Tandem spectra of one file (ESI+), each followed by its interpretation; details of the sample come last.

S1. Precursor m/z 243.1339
Mz 81.0730 Int 110
Mz 84.0447 Int 764 C4H6NO+
Mz 84.0796 Int 222 C5H10N+
Mz 85.0635 Int 68 C5H9O+
Mz 86.0964 Int 876 C5H12N+
Mz 87.0957 Int 76
Mz 95.0848 Int 139 C7H11+
Mz 102.0916 Int 999 C5H12NO+
Mz 103.0552 Int 78 C8H7+
Mz 110.0707 Int 79
Mz 113.0721 Int 76 C5H9N2O+
Mz 120.0811 Int 111 C8H10N+
Mz 123.1164 Int 318 C9H15+
Mz 128.1074 Int 120 C7H14NO+
Mz 129.0663 Int 182 C5H9N2O2+
Mz 129.1000 Int 91
Mz 130.0646 Int 179 C9H8N+
Mz 132.1029 Int 348 C6H14NO2+
Mz 134.0582 Int 71
Mz 140.0544 Int 66
Mz 141.1022 Int 123 C7H13N2O+
Mz 144.1017 Int 101 C7H14NO2+ (C4H5NO2 lost)
Mz 151.0529 Int 85
Mz 154.0734 Int 116
Mz 169.1334 Int 125 C9H17N2O+ (C2H2O3 lost)
Mz 185.0773 Int 68
Mz 195.0507 Int 72
Mz 197.1291 Int 368 C10H17N2O2+ (CH2O2 lost)
Assignment: The ion is C11H19N2O4+. Class: Carboxylic acids and derivatives. Observed at 2.2 min.
Possible structures (probability): Pyroglutamylleucine, CC(C)CC(NC(=O)C1CCC(=O)N1)C(=O)O as [M+H]+: 22% | CC(C)CC1NC(=O)C(CCC(=O)O)NC1=O as [M+H]+: 11% | Glu-Leu, CC(C)CC(NC(=O)C(N)CCC(=O)O)C(=O)O as [M+H-H2O]+: 6% | PyroglutamylIsoleucine, CCC(C)C(NC(=O)C1CCC(=O)N1)C(=O)O as [M+H]+: 4% | none of these: 57%

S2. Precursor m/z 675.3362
Mz 116.0705 Int 26
Mz 143.1182 Int 57 C7H15N2O+
Mz 147.0759 Int 54 C5H11N2O3+
Mz 171.1131 Int 52 C8H15N2O2+
Mz 213.1238 Int 26
Mz 215.1377 Int 26
Mz 227.1027 Int 44
Mz 229.1548 Int 28
Mz 233.1282 Int 291 C13H17N2O2+
Mz 234.1318 Int 45
Mz 244.1290 Int 505 C10H18N3O4+
Mz 245.1137 Int 999
Mz 246.1161 Int 109
Mz 261.1229 Int 141 C14H17N2O3+
Mz 262.1269 Int 26
Mz 263.1394 Int 34
Mz 268.1653 Int 102 C13H22N3O3+
Mz 403.2320 Int 24
Mz 408.1775 Int 55
Mz 431.2278 Int 34
Mz 504.2426 Int 83
Mz 505.2307 Int 171
Mz 506.2315 Int 49
Mz 675.3295 Int 20 precursor
Assignment: C32H47N6O10+; most likely C32H46N6O10 as [M+H]+. No structure assigned. Observed at 2.7 min.

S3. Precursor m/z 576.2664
Mz 116.0709 Int 333 C5H10NO2+
Mz 120.0811 Int 507 C8H10N+
Mz 175.1091 Int 102 C7H15N2O3+
Mz 181.0974 Int 105 C9H13N2O2+
Mz 185.0923 Int 262 C8H13N2O3+
Mz 199.1077 Int 226 C9H15N2O3+
Mz 203.1020 Int 108 C8H15N2O4+
Mz 215.1391 Int 208 C10H19N2O3+
Mz 217.0820 Int 157 C8H13N2O5+
Mz 217.1335 Int 722 C13H17N2O+
Mz 218.1364 Int 122
Mz 227.1014 Int 307
Mz 229.1542 Int 824 C11H21N2O3+
Mz 245.1269 Int 402
Mz 246.1310 Int 116
Mz 259.0738 Int 100
Mz 263.1387 Int 443 C14H19N2O3+
Mz 267.1331 Int 98
Mz 268.1309 Int 97
Mz 312.1905 Int 150
Mz 324.1533 Int 104
Mz 332.1438 Int 578
Mz 350.1365 Int 139
Mz 376.1890 Int 195
Mz 429.1967 Int 999
Mz 430.1994 Int 176
Mz 514.2854 Int 124
Mz 576.2657 Int 187 precursor
Assignment: C27H38N5O9+; most likely C27H37N5O9 as [M+H]+. No structure assigned. Observed at 2.4 min.
Possible structures for C27H37N5O9 [M+H]+ (probability): NC(Cc1ccccc1)C(=O)N1CCCC1C(=O)N1CCCC1C(=O)NC(CCC(=O)O)C(=O)NC(CO)C(=O)O (in silico): 10% | none of these: 90%

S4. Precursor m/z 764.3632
Mz 116.0708 Int 129 C5H10NO2+
Mz 129.1035 Int 86 C6H13N2O+
Mz 196.0597 Int 185
Mz 213.0864 Int 128
Mz 213.1227 Int 109 C10H17N2O3+
Mz 217.1322 Int 454
Mz 218.1362 Int 75
Mz 226.1540 Int 91 C11H20N3O2+
Mz 244.1656 Int 689 C11H22N3O3+
Mz 245.1197 Int 85
Mz 245.1676 Int 108
Mz 259.0757 Int 144
Mz 263.1389 Int 332 C14H19N2O3+
Mz 264.1429 Int 72
Mz 277.0841 Int 357
Mz 278.0883 Int 84
Mz 332.1441 Int 110
Mz 391.2296 Int 70
Mz 488.2844 Int 431
Mz 489.2876 Int 99
Mz 493.2092 Int 123
Mz 521.2043 Int 147
Mz 682.3536 Int 86
Mz 700.3630 Int 414
Mz 701.3683 Int 140
Mz 746.3525 Int 73 C35H52N7O9S+ (H2O lost)
Mz 762.3480 Int 72
Mz 764.3632 Int 999 precursor
Assignment: C35H54N7O10S+; most likely C35H53N7O10S as [M+H]+. No structure assigned. Observed at 2.6 min.

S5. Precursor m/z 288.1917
Mz 86.0974 Int 999 C5H12N+
Mz 87.1000 Int 41
Mz 91.0548 Int 32
Mz 103.0570 Int 27
Mz 110.0723 Int 26
Mz 115.0880 Int 28
Mz 116.0711 Int 90 C5H10NO2+
Mz 117.0743 Int 35
Mz 118.0865 Int 364 C5H12NO2+
Mz 119.0882 Int 46
Mz 120.0822 Int 89 C8H10N+
Mz 129.1020 Int 611 C6H13N2O+
Mz 130.0639 Int 102 C9H8N+
Mz 130.1055 Int 50
Mz 132.1014 Int 41 C6H14NO2+
Mz 136.0802 Int 28
Mz 141.0669 Int 32
Mz 143.1175 Int 137 C7H15N2O+
Mz 157.0958 Int 44 C7H13N2O2+
Mz 170.0944 Int 37
Mz 171.1106 Int 36
Mz 175.1074 Int 234 C7H15N2O3+
Mz 176.1110 Int 34
Mz 185.0918 Int 30
Mz 189.1252 Int 29
Mz 215.1366 Int 58
Mz 225.1039 Int 42
Mz 228.1040 Int 28
Assignment: C13H26N3O4+; most likely C13H25N3O4 as [M+H]+. No structure assigned. Observed at 2.4 min.
Possible structures for C13H25N3O4 [M+H]+ (probability): Gly-Val-Leu, CC(C)CC(NC(=O)C(NC(=O)CN)C(C)C)C(=O)O: 10% | Gly-Leu-Val, CC(C)CC(NC(=O)CN)C(=O)NC(C(=O)O)C(C)C: 8% | Leu-Gly-Val, CC(C)CC(N)C(=O)NCC(=O)NC(C(=O)O)C(C)C: 7% | Gly-Ile-Val, CCC(C)C(NC(=O)CN)C(=O)NC(C(=O)O)C(C)C: 6% | Gly-Val-Ile, CCC(C)C(NC(=O)C(NC(=O)CN)C(C)C)C(=O)O: 5% | none of these: 64%

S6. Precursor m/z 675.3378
Mz 143.1178 Int 40
Mz 147.0764 Int 99 C5H11N2O3+
Mz 171.1128 Int 48 C8H15N2O2+
Mz 227.1028 Int 46
Mz 233.1285 Int 307 C13H17N2O2+
Mz 234.1312 Int 40
Mz 244.1297 Int 999 C10H18N3O4+
Mz 245.1142 Int 807
Mz 246.1170 Int 75
Mz 261.1238 Int 154 C14H17N2O3+
Mz 262.1272 Int 20
Mz 268.1654 Int 93 C13H22N3O3+
Mz 407.1912 Int 43
Mz 408.1768 Int 36
Mz 431.2278 Int 23
Mz 504.2448 Int 170
Mz 505.2325 Int 146
Mz 506.2331 Int 35
Assignment: C32H47N6O10+; most likely C32H46N6O10 as [M+H]+. No structure assigned. Observed at 2.8 min.

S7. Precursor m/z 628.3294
Mz 127.0867 Int 45 C6H11N2O+
Mz 129.1026 Int 66 C6H13N2O+
Mz 132.1013 Int 45 C6H14NO2+
Mz 155.0813 Int 239 C7H11N2O2+
Mz 169.0970 Int 38
Mz 186.1238 Int 188 C8H16N3O2+
Mz 187.0721 Int 99
Mz 197.1282 Int 56 C10H17N2O2+
Mz 201.1236 Int 41 C9H17N2O3+
Mz 213.1242 Int 77 C10H17N2O3+
Mz 214.1195 Int 62 C9H16N3O3+
Mz 229.1537 Int 59 C11H21N2O3+
Mz 240.1336 Int 70 C11H18N3O3+
Mz 243.1337 Int 180
Mz 244.1296 Int 127
Mz 245.1132 Int 734
Mz 256.1287 Int 85
Mz 261.1446 Int 63
Mz 284.1235 Int 516
Mz 285.1272 Int 75
Mz 302.1348 Int 150
Mz 318.1647 Int 63
Mz 369.1951 Int 54
Mz 387.2014 Int 117
Mz 392.1793 Int 91
Mz 397.2075 Int 47
Mz 415.2188 Int 999
Mz 416.2217 Int 218
Assignment: C27H46N7O10+; most likely C27H45N7O10 as [M+H]+. No structure assigned. Observed at 2.8 min.
Possible structures for C27H45N7O10 [M+H]+ (probability): CCC(C)C(NC(=O)C(CCC(=O)O)NC(=O)CNC(=O)C1CCCN1C(=O)C(NC(=O)C(N)CC(N)=O)C(C)C)C(=O)O (in silico): 8% | CC(C)CC(NC(=O)C(CCC(=O)O)NC(=O)CNC(=O)C1CCCN1C(=O)C(NC(=O)C(N)CC(N)=O)C(C)C)C(=O)O (in silico): 3% | none of these: 89%

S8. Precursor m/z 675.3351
Mz 143.1181 Int 31
Mz 171.1130 Int 31
Mz 229.1544 Int 29
Mz 233.1286 Int 212 C13H17N2O2+
Mz 234.1321 Int 25
Mz 245.1143 Int 999
Mz 246.1168 Int 91
Mz 261.1231 Int 114 C14H17N2O3+
Mz 268.1655 Int 65 C13H22N3O3+
Mz 360.1933 Int 27
Mz 408.1767 Int 43
Mz 505.2296 Int 153
Mz 506.2316 Int 41
Assignment: C32H47N6O10+; most likely C32H46N6O10 as [M+H]+. No structure assigned. Observed at 2.9 min.

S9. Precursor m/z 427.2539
Mz 86.0967 Int 101 C5H12N+
Mz 98.0605 Int 133 C5H8NO+
Mz 110.0718 Int 69 C5H8N3+
Mz 116.0729 Int 53
Mz 120.0803 Int 51 C8H10N+
Mz 126.0550 Int 89 C6H8NO2+
Mz 129.1017 Int 53 C6H13N2O+
Mz 140.0741 Int 49
Mz 144.0814 Int 61 C10H10N+
Mz 157.1313 Int 56
Mz 167.1173 Int 59 C9H15N2O+
Mz 169.1333 Int 50 C9H17N2O+
Mz 183.1489 Int 330 C10H19N2O+
Mz 195.1131 Int 55 C10H15N2O2+
Mz 197.1289 Int 101 C10H17N2O2+
Mz 199.1084 Int 60 C9H15N2O3+
Mz 211.1432 Int 217 C11H19N2O2+
Mz 213.1215 Int 58
Mz 215.1397 Int 155 C10H19N2O3+
Mz 217.1179 Int 999 C9H17N2O4+
Mz 218.1206 Int 109
Mz 229.1552 Int 58 C11H21N2O3+
Mz 245.1123 Int 357 C10H17N2O5+
Mz 251.1399 Int 220 C13H19N2O3+
Mz 252.1397 Int 51 C17H18NO+
Mz 296.1565 Int 44
Mz 314.1700 Int 763 C14H24N3O5+
Mz 315.1727 Int 152
Assignment: C20H35N4O6+; most likely C20H34N4O6 as [M+H]+. No structure assigned. Class: Polypeptides. Observed at 1.9 min.
Possible structures for C20H34N4O6 [M+H]+ (probability): CCC(C)C(N)C(=O)N1CCCC1C(=O)N1CCCC1C(=O)NC(C(=O)O)C(C)O (in silico): 7% | CC(C)CC(N)C(=O)N1CCCC1C(=O)N1CCCC1C(=O)NC(C(=O)O)C(C)O (in silico): 5% | none of these: 88%

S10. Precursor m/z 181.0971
Mz 87.9103 Int 84
Mz 96.0679 Int 76
Mz 97.9710 Int 70
Mz 98.0580 Int 205
Mz 107.0575 Int 80
Mz 108.0696 Int 123
Mz 109.0756 Int 120 C6H9N2+ (C3H4O2 lost)
Mz 112.0126 Int 84
Mz 114.0583 Int 60
Mz 115.0531 Int 64
Mz 121.0752 Int 115 C7H9N2+ (C2H4O2 lost)
Mz 122.0832 Int 407
Mz 123.0885 Int 70
Mz 125.0262 Int 61
Mz 125.0706 Int 757 C6H9N2O+ (C3H4O lost)
Mz 126.0758 Int 119
Mz 134.0976 Int 63
Mz 135.0921 Int 640 C8H11N2+ (CH2O2 lost)
Mz 136.0957 Int 200
Mz 137.0740 Int 78
Mz 138.0836 Int 64
Mz 138.1139 Int 76
Mz 148.0656 Int 73
Mz 153.1040 Int 124 C8H13N2O+ (CO lost)
Mz 158.0059 Int 63
Mz 163.0893 Int 69
Mz 166.0718 Int 68
Mz 181.0976 Int 999 precursor
Assignment: The ion is C9H13N2O2+. May be an in-source fragment. Observed at 2.5 min.

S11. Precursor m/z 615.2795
Mz 84.0810 Int 25
Mz 116.0706 Int 29
Mz 129.1025 Int 133 C6H13N2O+
Mz 130.1049 Int 24
Mz 139.0862 Int 24
Mz 150.0582 Int 87 C5H12NO2S+
Mz 181.0966 Int 54 C9H13N2O2+
Mz 195.1128 Int 42 C10H15N2O2+
Mz 199.1065 Int 27
Mz 205.0961 Int 24
Mz 209.0911 Int 96 C10H13N2O3+
Mz 222.1231 Int 90 C11H16N3O2+
Mz 240.1337 Int 166 C11H18N3O3+
Mz 241.1344 Int 27
Mz 247.1108 Int 999
Mz 248.1138 Int 117
Mz 249.1078 Int 55
Mz 286.1387 Int 47
Mz 323.1695 Int 30
Mz 333.1534 Int 24
Mz 351.1646 Int 134
Mz 352.1668 Int 26
Mz 358.1434 Int 27
Mz 369.1754 Int 136
Mz 370.1778 Int 36
Mz 376.1502 Int 31
Mz 466.2287 Int 33
Mz 615.2794 Int 250 precursor
Assignment: C26H43N6O9S+; most likely C26H42N6O9S as [M+H]+. No structure assigned. Class: Polypeptides. Observed at 1.9 min.
Possible structures for C26H42N6O9S [M+H]+ (probability): CSCCC(NC(=O)C1CCCN1C(=O)C(CCC(=O)O)NC(=O)C(CCCCN)NC(=O)C1CCC(=O)N1)C(=O)O (in silico): 23% | none of these: 77%

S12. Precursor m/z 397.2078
Mz 84.0448 Int 40
Mz 86.0962 Int 35
Mz 110.0719 Int 51 C5H8N3+
Mz 116.0702 Int 32
Mz 127.0877 Int 59 C6H11N2O+
Mz 127.1233 Int 36
Mz 129.1014 Int 59 C6H13N2O+
Mz 139.0868 Int 111 C7H11N2O+
Mz 141.0657 Int 137 C6H9N2O2+
Mz 143.1175 Int 112 C7H15N2O+
Mz 144.1032 Int 31
Mz 155.0823 Int 50 C7H11N2O2+
Mz 167.0821 Int 31
Mz 169.0605 Int 117 C7H9N2O3+
Mz 183.0767 Int 114 C8H11N2O3+
Mz 183.1111 Int 52 C9H15N2O2+
Mz 183.1494 Int 323 C10H19N2O+
Mz 184.1554 Int 41
Mz 213.1248 Int 43 C10H17N2O3+
Mz 215.1392 Int 94 C10H19N2O3+
Mz 220.1111 Int 32
Mz 229.1548 Int 999 C11H21N2O3+
Mz 230.1579 Int 108
Mz 238.1193 Int 61 C11H16N3O3+
Mz 266.1134 Int 202 C12H16N3O4+
Mz 267.1115 Int 35
Mz 284.1599 Int 27
Mz 351.2005 Int 98 C17H27N4O4+ (CH2O2 lost)
Assignment: C18H29N4O6+; most likely C18H28N4O6 as [M+H]+. No structure assigned. Class: Polypeptides. Observed at 2.9 min.
Possible structures for C18H28N4O6 [M+H]+ (probability): CCC(C)C(NC(=O)C1CCCN1C(=O)CNC(=O)C1CCC(=O)N1)C(=O)O (in silico): 12% | CC(C)CC(NC(=O)C1CCCN1C(=O)CNC(=O)C1CCC(=O)N1)C(=O)O (in silico): 6% | none of these: 82%

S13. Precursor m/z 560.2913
Mz 86.0967 Int 36
Mz 116.0710 Int 36
Mz 140.0714 Int 27
Mz 167.0808 Int 28
Mz 168.0652 Int 27
Mz 183.1482 Int 29
Mz 185.0925 Int 43 C8H13N2O3+
Mz 199.1076 Int 32
Mz 203.1027 Int 359 C8H15N2O4+
Mz 204.1050 Int 29
Mz 217.1188 Int 999 C9H17N2O4+
Mz 218.1213 Int 115
Mz 231.0974 Int 484 C9H15N2O5+
Mz 232.0990 Int 62
Mz 244.1662 Int 34
Mz 263.1395 Int 29
Mz 330.2014 Int 48
Mz 344.1810 Int 36
Assignment: C24H42N5O10+; most likely C24H41N5O10 as [M+H]+. No structure assigned. Observed at 2.6 min.
Possible structures for C24H41N5O10 [M+H]+ (probability): CCC(C)C(NC(=O)C(CCC(=O)O)NC(=O)C(N)C(C)O)C(=O)N1CCCC1C(=O)NC(C(=O)O)C(C)O (in silico): 12% | CC(C)CC(NC(=O)C(CCC(=O)O)NC(=O)C(N)C(C)O)C(=O)N1CCCC1C(=O)NC(C(=O)O)C(C)O (in silico): 7% | none of these: 81%

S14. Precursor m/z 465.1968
Mz 86.0967 Int 34
Mz 91.0568 Int 33
Mz 110.0715 Int 83 C5H8N3+
Mz 116.0712 Int 183 C5H10NO2+
Mz 117.0733 Int 33
Mz 119.0485 Int 99 C8H7O+
Mz 120.0786 Int 33
Mz 136.0757 Int 999 C8H10NO+
Mz 137.0781 Int 85
Mz 141.0661 Int 46 C6H9N2O2+
Mz 142.0497 Int 39
Mz 148.0586 Int 37
Mz 156.0752 Int 31
Mz 159.0756 Int 221 C6H11N2O3+
Mz 166.0641 Int 33
Mz 167.0896 Int 40
Mz 187.0699 Int 103 C7H11N2O4+
Mz 192.0703 Int 23
Mz 195.0780 Int 29
Mz 213.1239 Int 32
Mz 225.1009 Int 25
Mz 229.1543 Int 42 C11H21N2O3+
Mz 244.1609 Int 25
Mz 279.1334 Int 105
Mz 280.1350 Int 24
Mz 305.1101 Int 78
Mz 322.1366 Int 24
Mz 350.1362 Int 30
Assignment: C21H29N4O8+; most likely C21H28N4O8 as [M+H]+. No structure assigned. Observed at 2.1 min.

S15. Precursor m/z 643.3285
Mz 86.0969 Int 21
Mz 102.0557 Int 22
Mz 127.0868 Int 30
Mz 148.0606 Int 24
Mz 155.0819 Int 279 C7H11N2O2+
Mz 185.1641 Int 41 C10H21N2O+
Mz 187.0714 Int 37
Mz 197.1278 Int 28
Mz 212.1027 Int 45 C9H14N3O3+
Mz 213.1596 Int 38
Mz 215.1391 Int 41 C10H19N2O3+
Mz 243.1342 Int 45
Mz 247.1290 Int 64
Mz 256.1290 Int 93 C11H18N3O4+
Mz 284.1243 Int 999 C12H18N3O5+
Mz 285.1263 Int 129
Mz 300.1541 Int 74
Mz 327.1647 Int 33
Mz 369.2119 Int 233
Mz 370.2155 Int 61
Mz 383.1916 Int 23
Mz 397.2078 Int 393
Mz 398.2095 Int 98
Mz 399.2202 Int 24
Mz 468.2796 Int 61
Mz 496.2755 Int 123
Mz 497.2768 Int 28
Mz 643.3300 Int 380 precursor
Assignment: C28H47N6O11+; most likely C28H46N6O11 as [M+H]+. No structure assigned. Class: Polypeptides. Observed at 2.6 min.

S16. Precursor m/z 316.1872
Mz 86.0976 Int 228 C5H12N+
Mz 87.0543 Int 55 C3H7N2O+
Mz 102.0536 Int 97 C4H8NO2+
Mz 102.0905 Int 473 C5H12NO+
Mz 104.0519 Int 121
Mz 110.0698 Int 52 C5H8N3+
Mz 112.0500 Int 191 C4H6N3O+
Mz 112.1139 Int 72 C7H14N+
Mz 113.0508 Int 66
Mz 115.0399 Int 117 C5H7O3+
Mz 116.0705 Int 709 C5H10NO2+
Mz 117.0744 Int 108
Mz 123.1158 Int 182 C9H15+
Mz 127.0871 Int 74 C6H11N2O+
Mz 128.1074 Int 360 C7H14NO+
Mz 129.1028 Int 114 C6H13N2O+
Mz 130.0507 Int 103 C5H8NO3+
Mz 130.0665 Int 103 C9H8N+
Mz 136.0810 Int 60
Mz 142.0860 Int 57 C7H12NO2+
Mz 146.0617 Int 84 C9H8NO+
Mz 148.0609 Int 87 C5H10NO4+
Mz 170.0577 Int 52
Mz 173.1282 Int 999 C8H17N2O2+
Mz 174.1309 Int 107
Mz 199.1415 Int 54
Mz 201.1246 Int 104 C9H17N2O3+
Mz 211.0856 Int 66
Assignment: C14H26N3O5+; most likely C14H25N3O5 as [M+H]+. No structure assigned. Observed at 2.0 min.

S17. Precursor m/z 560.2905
Mz 86.0955 Int 65 C5H12N+
Mz 102.0546 Int 49 C4H8NO2+
Mz 110.0735 Int 44
Mz 116.0713 Int 113 C5H10NO2+
Mz 120.0806 Int 53 C8H10N+
Mz 129.1023 Int 47 C6H13N2O+
Mz 141.0674 Int 41 C6H9N2O2+
Mz 142.0858 Int 48 C7H12NO2+
Mz 173.1291 Int 104 C8H17N2O2+
Mz 185.0915 Int 48 C8H13N2O3+
Mz 186.0793 Int 38
Mz 187.1060 Int 58
Mz 197.1268 Int 76
Mz 199.1064 Int 76
Mz 201.1228 Int 83 C9H17N2O3+
Mz 203.1024 Int 349 C8H15N2O4+
Mz 204.1055 Int 41
Mz 213.0867 Int 46 C9H13N2O4+
Mz 215.1385 Int 57 C10H19N2O3+
Mz 217.0843 Int 44
Mz 217.1177 Int 999 C9H17N2O4+
Mz 218.1191 Int 82
Mz 231.0966 Int 590 C9H15N2O5+
Mz 245.1125 Int 100 C10H17N2O5+
Mz 249.0723 Int 42
Mz 263.1384 Int 71 C14H19N2O3+
Mz 316.1906 Int 47
Mz 344.1776 Int 44 C10H26N5O8+
Assignment: C24H42N5O10+; most likely C24H41N5O10 as [M+H]+. No structure assigned. Class: Polypeptides. Observed at 2.1 min.

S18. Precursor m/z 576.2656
Mz 98.0602 Int 87 C5H8NO+
Mz 116.0708 Int 569 C5H10NO2+
Mz 120.0811 Int 816 C8H10N+
Mz 126.0544 Int 117 C6H8NO2+
Mz 129.1025 Int 91 C6H13N2O+
Mz 195.1118 Int 130 C10H15N2O2+
Mz 199.1066 Int 274 C9H15N2O3+
Mz 209.0919 Int 85 C10H13N2O3+
Mz 213.1234 Int 75 C10H17N2O3+
Mz 215.1381 Int 119 C10H19N2O3+
Mz 217.0821 Int 141 C8H13N2O5+
Mz 217.1300 Int 828 C8H17N4O3+
Mz 218.1353 Int 117
Mz 219.1333 Int 108
Mz 227.1024 Int 341 C10H15N2O4+
Mz 229.1540 Int 106 C11H21N2O3+
Mz 235.0920 Int 94 C8H15N2O6+
Mz 245.1279 Int 553 C14H17N2O2+
Mz 246.1304 Int 78
Mz 263.1387 Int 836 C14H19N2O3+
Mz 264.1415 Int 119
Mz 324.1536 Int 91
Mz 332.1448 Int 576
Mz 333.1475 Int 87
Mz 342.1700 Int 80
Mz 429.1964 Int 999
Mz 430.2006 Int 261
Mz 576.2653 Int 252 precursor
Assignment: C27H38N5O9+; most likely C27H37N5O9 as [M+H]+. No structure assigned. Observed at 2.6 min.
Possible structures for C27H37N5O9 [M+H]+ (probability): NC(Cc1ccccc1)C(=O)N1CCCC1C(=O)N1CCCC1C(=O)NC(CCC(=O)O)C(=O)NC(CO)C(=O)O (in silico): 10% | none of these: 90%

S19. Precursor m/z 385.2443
Mz 86.0976 Int 69 C5H12N+
Mz 110.0718 Int 37
Mz 116.0701 Int 45 C5H10NO2+
Mz 127.0870 Int 653 C6H11N2O+
Mz 128.0895 Int 46
Mz 129.1035 Int 21
Mz 130.0860 Int 42 C6H12NO2+
Mz 143.1178 Int 40
Mz 155.0821 Int 632 C7H11N2O2+
Mz 156.0844 Int 33
Mz 169.1329 Int 88 C9H17N2O+
Mz 171.1125 Int 31
Mz 183.1489 Int 69 C10H19N2O+
Mz 215.1396 Int 999 C10H19N2O3+
Mz 216.1425 Int 75
Mz 226.1570 Int 39
Mz 240.1696 Int 32
Mz 254.1508 Int 21
Mz 255.1341 Int 56 C12H19N2O4+
Mz 268.1670 Int 42 C13H22N3O3+
Mz 272.1597 Int 209 C12H22N3O4+
Mz 273.1638 Int 26
Assignment: C18H33N4O5+; most likely C18H32N4O5 as [M+H]+. No structure assigned. Class: Polypeptides. Observed at 2.7 min.
Possible structures for C18H32N4O5 [M+H]+ (probability): CC(C)CC(N)C(=O)NCC(=O)N1CCCC1C(=O)NC(C(=O)O)C(C)C (in silico): 9% | CCC(C)C(N)C(=O)NCC(=O)N1CCCC1C(=O)NC(C(=O)O)C(C)C (in silico): 7% | none of these: 84%

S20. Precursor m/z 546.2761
Mz 86.0970 Int 240 C5H12N+
Mz 102.0555 Int 85 C4H8NO2+
Mz 116.0700 Int 49 C5H10NO2+
Mz 129.1001 Int 30
Mz 141.0657 Int 96 C6H9N2O2+
Mz 148.0604 Int 235
Mz 159.0762 Int 396 C6H11N2O3+
Mz 185.1644 Int 280 C10H21N2O+
Mz 187.0715 Int 999 C7H11N2O4+
Mz 188.0744 Int 73
Mz 197.1267 Int 52
Mz 199.1073 Int 41 C9H15N2O3+
Mz 201.1223 Int 33
Mz 213.1221 Int 40
Mz 213.1596 Int 138 C11H21N2O2+
Mz 215.1393 Int 51 C10H19N2O3+
Mz 229.1181 Int 36
Mz 229.1551 Int 37
Mz 235.0827 Int 36
Mz 245.1135 Int 31
Mz 247.1280 Int 450 C10H19N2O5+
Mz 248.1314 Int 60
Mz 272.1602 Int 175 C12H22N3O4+
Mz 300.1545 Int 662
Mz 301.1574 Int 84
Mz 322.1129 Int 42 C12H20NO9+
Mz 371.2284 Int 55
Mz 399.2227 Int 69
Assignment: C23H40N5O10+; most likely C23H39N5O10 as [M+H]+. No structure assigned. Observed at 2.3 min.

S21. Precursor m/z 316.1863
Mz 84.0445 Int 151 C4H6NO+
Mz 84.0816 Int 63 C5H10N+
Mz 86.0969 Int 324 C5H12N+
Mz 95.0880 Int 86
Mz 102.0537 Int 75 C4H8NO2+
Mz 102.0912 Int 425 C5H12NO+
Mz 104.0513 Int 59 C7H6N+
Mz 110.0698 Int 59 C5H8N3+
Mz 112.0506 Int 194 C4H6N3O+
Mz 116.0703 Int 602 C5H10NO2+
Mz 117.0741 Int 62
Mz 123.1168 Int 145 C9H15+
Mz 127.0871 Int 83 C6H11N2O+
Mz 128.1076 Int 108 C7H14NO+
Mz 129.1053 Int 63
Mz 130.0646 Int 189 C9H8N+
Mz 136.0779 Int 66
Mz 141.1022 Int 72 C7H13N2O+
Mz 142.0855 Int 132 C7H12NO2+
Mz 146.0624 Int 70
Mz 159.0920 Int 136 C10H11N2+
Mz 164.0719 Int 59 C9H10NO2+
Mz 173.1277 Int 999 C8H17N2O2+
Mz 174.1311 Int 81
Mz 184.1661 Int 66
Mz 188.0700 Int 91 C11H10NO2+
Mz 229.1499 Int 72
Mz 243.1320 Int 60 C11H19N2O4+ (C3H7NO lost)
Assignment: C14H26N3O5+; most likely C14H25N3O5 as [M+H]+. No structure assigned. Observed at 2.0 min.

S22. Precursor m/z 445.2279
Mz 86.0974 Int 101 C5H12N+
Mz 102.0550 Int 32
Mz 116.0712 Int 63 C5H10NO2+
Mz 128.1064 Int 59 C7H14NO+
Mz 129.1022 Int 32
Mz 130.0490 Int 59 C5H8NO3+
Mz 139.1220 Int 54 C8H15N2+
Mz 144.0812 Int 63 C10H10N+
Mz 148.0600 Int 62 C5H10NO4+
Mz 166.0601 Int 29
Mz 167.1185 Int 33
Mz 173.1279 Int 340 C8H17N2O2+
Mz 174.1303 Int 40
Mz 183.1112 Int 30
Mz 189.0872 Int 29
Mz 195.1118 Int 53 C10H15N2O2+
Mz 197.1297 Int 63 C10H17N2O2+
Mz 201.1219 Int 30
Mz 213.1208 Int 55 C5H17N4O5+
Mz 227.0999 Int 40 C5H15N4O6+
Mz 229.1508 Int 42
Mz 244.1312 Int 33
Mz 245.1122 Int 999
Mz 246.1146 Int 86
Mz 247.1104 Int 36
Mz 251.1376 Int 31
Mz 261.1227 Int 60
Mz 333.0512 Int 38
Assignment: C19H33N4O8+; most likely C19H32N4O8 as [M+H]+. No structure assigned. Class: Polypeptides. Observed at 2.0 min.

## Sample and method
Source given for the study: environmental samples
Instrument: maXis
Preparation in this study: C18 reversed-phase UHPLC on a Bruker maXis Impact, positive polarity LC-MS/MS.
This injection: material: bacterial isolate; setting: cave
Dataset: Cave Bacteria Metabolic Profiling
MassIVE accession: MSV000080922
